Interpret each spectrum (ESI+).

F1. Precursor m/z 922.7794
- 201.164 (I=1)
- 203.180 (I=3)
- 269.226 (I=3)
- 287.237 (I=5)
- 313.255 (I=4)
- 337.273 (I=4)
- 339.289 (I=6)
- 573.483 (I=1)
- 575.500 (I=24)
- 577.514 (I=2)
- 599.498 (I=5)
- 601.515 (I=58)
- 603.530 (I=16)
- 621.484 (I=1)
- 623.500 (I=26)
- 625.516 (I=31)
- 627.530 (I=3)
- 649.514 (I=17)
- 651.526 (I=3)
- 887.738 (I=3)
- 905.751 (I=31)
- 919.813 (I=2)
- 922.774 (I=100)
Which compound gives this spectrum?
Formula only (level 4): ion C59H104NO6+; adduct uncertain. It comes off at 616 s.
Peak formulas, by exact mass: 203.180: C15H23+ | 269.226: C20H29+ | 287.237: C20H31O+ | 337.273: C21H37O3+ | 339.289: C21H39O3+ | 625.516: C41H69O4+

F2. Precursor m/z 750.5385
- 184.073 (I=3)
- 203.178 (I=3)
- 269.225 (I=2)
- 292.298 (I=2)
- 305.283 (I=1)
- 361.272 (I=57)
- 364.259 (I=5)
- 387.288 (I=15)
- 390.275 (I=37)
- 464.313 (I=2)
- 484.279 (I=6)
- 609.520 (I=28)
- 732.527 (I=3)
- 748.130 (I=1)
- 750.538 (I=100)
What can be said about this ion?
Level 4: C43H77NO7P+. It comes off at 413 s.
Peak formulas, by exact mass: 184.073: C5H15NO4P+ | 203.178: C15H23+ | 361.272: C23H37O3+ | 364.259: C18H39NO4P+ | 387.288: C25H39O3+ | 390.275: C20H41NO4P+ | 750.538: C43H77NO7P+ precursor

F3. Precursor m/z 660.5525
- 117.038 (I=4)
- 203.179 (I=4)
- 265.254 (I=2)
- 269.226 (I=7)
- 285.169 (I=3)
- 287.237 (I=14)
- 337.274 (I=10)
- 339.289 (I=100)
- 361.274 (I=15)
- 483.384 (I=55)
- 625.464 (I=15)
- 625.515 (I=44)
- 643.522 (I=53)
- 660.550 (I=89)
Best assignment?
Level 4: C41H74NO5+. It comes off at 464 s.
Peak formulas, by exact mass: 203.179: C15H23+ | 269.226: C20H29+ | 287.237: C20H31O+ | 337.274: C21H37O3+ | 339.289: C21H39O3+ | 361.274: C23H37O3+ | 660.550: C41H74NO5+ precursor

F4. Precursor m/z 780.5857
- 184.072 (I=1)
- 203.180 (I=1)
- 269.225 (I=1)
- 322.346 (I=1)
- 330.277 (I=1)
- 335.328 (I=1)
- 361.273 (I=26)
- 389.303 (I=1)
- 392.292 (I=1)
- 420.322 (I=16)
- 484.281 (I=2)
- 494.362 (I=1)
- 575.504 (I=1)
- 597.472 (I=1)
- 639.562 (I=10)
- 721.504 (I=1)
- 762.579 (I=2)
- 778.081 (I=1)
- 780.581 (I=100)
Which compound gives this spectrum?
Tentative: PE O-40:5 (C45H82NO7P, [M+H]+). Sum composition; the individual chains are not resolved. It comes off at 477 s.
Peak formulas, by exact mass: 203.180: C15H23+ | 269.225: C20H29+ | 322.346: C22H44N+ | 361.273: C23H37O3+ | 420.322: C22H47NO4P+ | 484.281: C25H43NO6P+ | 494.362: C25H53NO6P+

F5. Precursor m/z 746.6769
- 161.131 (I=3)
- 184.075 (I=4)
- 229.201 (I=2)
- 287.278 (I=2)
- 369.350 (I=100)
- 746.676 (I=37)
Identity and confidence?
Level 3: CE 24:4 | C51H84O2 | [M+NH4]+. The chain is known only by its carbons and double bonds. It comes off at 670 s.
Peak formulas, by exact mass: 369.350: C27H45+ | 746.676: C51H88NO2+ precursor

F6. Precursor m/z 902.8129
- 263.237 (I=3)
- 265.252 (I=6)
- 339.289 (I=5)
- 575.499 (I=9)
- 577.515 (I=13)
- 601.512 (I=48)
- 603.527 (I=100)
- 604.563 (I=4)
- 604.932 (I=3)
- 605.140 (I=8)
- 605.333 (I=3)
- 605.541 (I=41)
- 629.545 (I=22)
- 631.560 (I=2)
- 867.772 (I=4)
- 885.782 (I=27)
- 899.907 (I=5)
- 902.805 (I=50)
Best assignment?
Composition C57H108NO6+; not identified further. It comes off at 640 s.
Peak formulas, by exact mass: 265.252: C18H33O+ | 339.289: C21H39O3+ | 603.527: C38H69NO4+• | 604.563: C39H74NO3+ | 605.541: C38H71NO4+•

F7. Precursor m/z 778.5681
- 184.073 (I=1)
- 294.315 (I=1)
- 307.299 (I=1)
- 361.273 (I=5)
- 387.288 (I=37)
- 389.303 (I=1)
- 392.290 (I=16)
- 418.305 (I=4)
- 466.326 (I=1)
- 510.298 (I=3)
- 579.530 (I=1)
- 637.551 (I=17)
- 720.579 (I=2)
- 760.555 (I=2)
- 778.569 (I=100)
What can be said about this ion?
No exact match. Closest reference: PE O-38:6 ([M+H]+ 750.5432), shifted by +28.0313 (+C2H4). Formula C45H80NO7P, [M+H]+. Treat the relationship as a lead only. It comes off at 446 s.
Peak formulas, by exact mass: 184.073: C5H15NO4P+ | 307.299: C21H39O+ | 361.273: C23H37O3+ | 387.288: C25H39O3+ | 389.303: C25H41O3+ | 392.290: C20H43NO4P+ | 510.298: C27H45NO6P+ | 778.569: C45H81NO7P+ precursor

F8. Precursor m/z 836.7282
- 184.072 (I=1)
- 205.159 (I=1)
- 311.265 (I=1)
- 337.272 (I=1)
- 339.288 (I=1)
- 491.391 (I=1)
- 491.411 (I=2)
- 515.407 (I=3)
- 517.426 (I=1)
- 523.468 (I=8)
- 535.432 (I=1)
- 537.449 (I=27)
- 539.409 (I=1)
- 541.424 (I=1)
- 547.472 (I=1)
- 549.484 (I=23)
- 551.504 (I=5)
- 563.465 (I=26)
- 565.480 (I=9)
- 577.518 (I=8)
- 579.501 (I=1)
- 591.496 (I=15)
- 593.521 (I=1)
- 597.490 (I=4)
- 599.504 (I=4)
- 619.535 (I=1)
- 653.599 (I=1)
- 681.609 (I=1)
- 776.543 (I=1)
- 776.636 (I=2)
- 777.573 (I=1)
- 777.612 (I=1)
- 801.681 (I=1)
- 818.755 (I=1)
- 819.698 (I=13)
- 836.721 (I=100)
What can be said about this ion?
Formula only (level 4): ion C51H98NO7+; adduct uncertain. It comes off at 560 s.
Peak formulas, by exact mass: 491.411: C31H55O4+ | 537.449: C33H61O5+ | 549.484: C35H65O4+ | 551.504: C35H67O4+ | 563.465: C35H63O5+ | 565.480: C35H65O5+ | 577.518: C37H69O4+ | 591.496: C37H67O5+

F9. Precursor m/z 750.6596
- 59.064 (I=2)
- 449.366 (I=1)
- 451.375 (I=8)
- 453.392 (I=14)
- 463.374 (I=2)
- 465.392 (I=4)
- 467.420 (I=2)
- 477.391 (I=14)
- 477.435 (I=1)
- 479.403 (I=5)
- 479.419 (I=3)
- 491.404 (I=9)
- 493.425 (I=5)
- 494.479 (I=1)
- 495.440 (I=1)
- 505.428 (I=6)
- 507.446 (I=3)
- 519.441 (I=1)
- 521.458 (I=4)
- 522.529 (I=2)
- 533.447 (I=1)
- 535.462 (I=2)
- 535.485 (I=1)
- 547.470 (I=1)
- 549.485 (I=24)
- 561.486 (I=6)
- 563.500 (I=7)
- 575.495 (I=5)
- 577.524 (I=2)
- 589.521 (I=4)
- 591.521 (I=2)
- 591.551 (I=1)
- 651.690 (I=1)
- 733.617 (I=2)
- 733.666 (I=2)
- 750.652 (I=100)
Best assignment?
Precursor ion composition C46H88NO6+; no structure assigned. It comes off at 572 s.
Peak formulas, by exact mass: 449.366: C28H49O4+ | 453.392: C28H53O4+ | 465.392: C29H53O4+ | 493.425: C31H57O4+ | 495.440: C31H59O4+ | 505.428: C32H57O4+ | 519.441: C33H59O4+ | 521.458: C33H61O4+ | 547.470: C35H63O4+ | 549.485: C35H65O4+ | 561.486: C36H65O4+ | 575.495: C36H65NO4+• | 589.521: C38H69O4+

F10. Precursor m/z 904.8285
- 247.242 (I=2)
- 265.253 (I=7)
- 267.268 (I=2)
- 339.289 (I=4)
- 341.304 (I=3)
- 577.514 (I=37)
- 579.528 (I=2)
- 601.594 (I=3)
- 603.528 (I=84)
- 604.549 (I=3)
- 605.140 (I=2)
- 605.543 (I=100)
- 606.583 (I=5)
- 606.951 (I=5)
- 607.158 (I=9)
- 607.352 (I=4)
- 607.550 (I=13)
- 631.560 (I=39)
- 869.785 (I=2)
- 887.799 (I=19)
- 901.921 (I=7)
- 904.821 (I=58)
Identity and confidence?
Formula only (level 4): ion C57H110NO6+; adduct uncertain. It comes off at 651 s.
Peak formulas, by exact mass: 265.253: C18H33O+ | 605.543: C38H71NO4+• | 606.583: C39H76NO3+

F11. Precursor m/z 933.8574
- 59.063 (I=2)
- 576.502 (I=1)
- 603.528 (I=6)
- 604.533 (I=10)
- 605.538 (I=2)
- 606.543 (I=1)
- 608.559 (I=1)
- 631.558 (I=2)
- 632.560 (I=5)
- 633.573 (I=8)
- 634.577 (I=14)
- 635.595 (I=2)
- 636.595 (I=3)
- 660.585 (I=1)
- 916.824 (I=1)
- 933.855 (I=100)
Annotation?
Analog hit: TG 55:3 | [M+NH4]+ | delta +17.0265 | +H3N. Ion formula C58H113N2O6+. The formula is firmer than the structure. It comes off at 658 s.
Peak formulas, by exact mass: 606.543: C38H72NO4+ | 634.577: C40H76NO4+ | 636.595: C40H78NO4+ | 933.855: C58H113N2O6+ precursor

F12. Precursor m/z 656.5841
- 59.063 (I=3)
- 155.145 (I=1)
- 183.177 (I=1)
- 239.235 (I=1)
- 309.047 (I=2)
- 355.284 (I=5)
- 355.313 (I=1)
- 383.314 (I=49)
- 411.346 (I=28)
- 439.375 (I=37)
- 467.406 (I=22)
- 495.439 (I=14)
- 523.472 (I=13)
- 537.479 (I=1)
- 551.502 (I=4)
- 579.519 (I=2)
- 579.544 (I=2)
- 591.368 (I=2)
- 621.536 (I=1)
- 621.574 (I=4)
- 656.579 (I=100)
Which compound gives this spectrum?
Ion formula probably C39H78NO6+. It comes off at 528 s.
Peak formulas, by exact mass: 355.284: C21H39O4+ | 383.314: C23H43O4+ | 411.346: C25H47O4+ | 495.439: C31H59O4+ | 523.472: C33H63O4+ | 551.502: C35H67O4+ | 656.579: C39H78NO6+ precursor

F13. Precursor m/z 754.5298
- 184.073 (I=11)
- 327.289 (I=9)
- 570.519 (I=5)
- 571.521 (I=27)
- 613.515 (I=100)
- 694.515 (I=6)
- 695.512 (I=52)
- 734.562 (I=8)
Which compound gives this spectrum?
Composition C42H77NO8P+; not identified further. It comes off at 400 s.
Peak formulas, by exact mass: 184.073: C5H15NO4P+ | 327.289: C20H39O3+ | 571.521: C35H72O3P+ | 694.515: C40H73NO6P+ loss of C2H4O2

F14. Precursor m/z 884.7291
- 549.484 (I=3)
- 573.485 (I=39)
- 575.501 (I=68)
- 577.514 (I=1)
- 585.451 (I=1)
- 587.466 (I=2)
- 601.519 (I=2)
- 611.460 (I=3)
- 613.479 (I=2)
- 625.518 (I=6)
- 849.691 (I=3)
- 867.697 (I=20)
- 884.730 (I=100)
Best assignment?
Composition C55H98NO7+; not identified further. It comes off at 577 s.
Peak formulas, by exact mass: 573.485: C37H65O4+ | 575.501: C37H67O4+ | 625.518: C41H69O4+ | 884.730: C55H98NO7+ precursor

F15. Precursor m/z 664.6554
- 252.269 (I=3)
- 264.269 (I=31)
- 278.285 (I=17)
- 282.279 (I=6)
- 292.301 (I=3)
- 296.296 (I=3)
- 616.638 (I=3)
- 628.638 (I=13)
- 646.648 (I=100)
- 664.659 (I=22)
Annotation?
Fragments are those of a ceramide. Mass fits Cer 43:1;O2, C43H85NO3, as [M+H]+. It comes off at 548 s.
Peak formulas, by exact mass: 264.269: C18H34N+ | 278.285: C19H36N+ | 282.279: C18H36NO+ | 628.638: C43H82NO+ loss of 2 H2O | 646.648: C43H84NO2+ loss of H2O | 664.659: C43H86NO3+ precursor

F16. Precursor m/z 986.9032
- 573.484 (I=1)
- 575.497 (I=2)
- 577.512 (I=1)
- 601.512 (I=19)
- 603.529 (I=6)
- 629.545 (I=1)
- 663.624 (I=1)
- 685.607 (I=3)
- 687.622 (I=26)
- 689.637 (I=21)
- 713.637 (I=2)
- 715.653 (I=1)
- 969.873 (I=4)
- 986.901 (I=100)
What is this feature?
Precursor ion composition C63H120NO6+; no structure assigned. It comes off at 686 s.
Peak formulas, by exact mass: 689.637: C44H83NO4+• | 986.901: C63H120NO6+ precursor

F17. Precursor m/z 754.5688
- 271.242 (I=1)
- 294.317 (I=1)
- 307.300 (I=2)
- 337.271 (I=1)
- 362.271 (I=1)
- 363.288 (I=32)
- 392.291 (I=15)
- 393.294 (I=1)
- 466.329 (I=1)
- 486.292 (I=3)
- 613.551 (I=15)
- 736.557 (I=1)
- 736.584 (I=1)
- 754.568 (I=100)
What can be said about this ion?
[M+H]+ of C43H80NO7P. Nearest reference: PE O-38:4; the fit is partial. It comes off at 459 s.
Peak formulas, by exact mass: 294.317: C20H40N+ | 307.300: C21H39O+ | 363.288: C23H39O3+ | 392.291: C20H43NO4P+ | 754.568: C43H81NO7P+ precursor

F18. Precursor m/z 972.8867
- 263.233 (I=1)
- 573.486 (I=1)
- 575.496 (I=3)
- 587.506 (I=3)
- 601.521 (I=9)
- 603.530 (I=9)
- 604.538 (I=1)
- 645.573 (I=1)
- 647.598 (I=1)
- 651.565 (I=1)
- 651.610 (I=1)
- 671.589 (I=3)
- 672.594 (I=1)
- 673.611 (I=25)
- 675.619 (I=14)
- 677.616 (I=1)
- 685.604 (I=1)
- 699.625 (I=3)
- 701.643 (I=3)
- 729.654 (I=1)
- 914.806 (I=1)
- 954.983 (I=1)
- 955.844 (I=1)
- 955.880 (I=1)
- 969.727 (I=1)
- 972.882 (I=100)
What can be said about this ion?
The ion is best explained as C62H118NO6+. It comes off at 680 s.
Peak formulas, by exact mass: 575.496: C36H65NO4+• | 587.506: C38H67O4+ | 601.521: C39H69O4+ | 671.589: C43H77NO4+• | 673.611: C44H81O4+ | 675.619: C43H81NO4+• | 699.625: C46H83O4+ | 701.643: C46H85O4+

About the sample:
Source: Homo sapiens
Study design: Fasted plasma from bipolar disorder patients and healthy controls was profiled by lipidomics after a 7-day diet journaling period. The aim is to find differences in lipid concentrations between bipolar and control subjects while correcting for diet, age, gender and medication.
Material: fasted plasma
Method: positive mode QTOF
Clinical group: healthy control
Data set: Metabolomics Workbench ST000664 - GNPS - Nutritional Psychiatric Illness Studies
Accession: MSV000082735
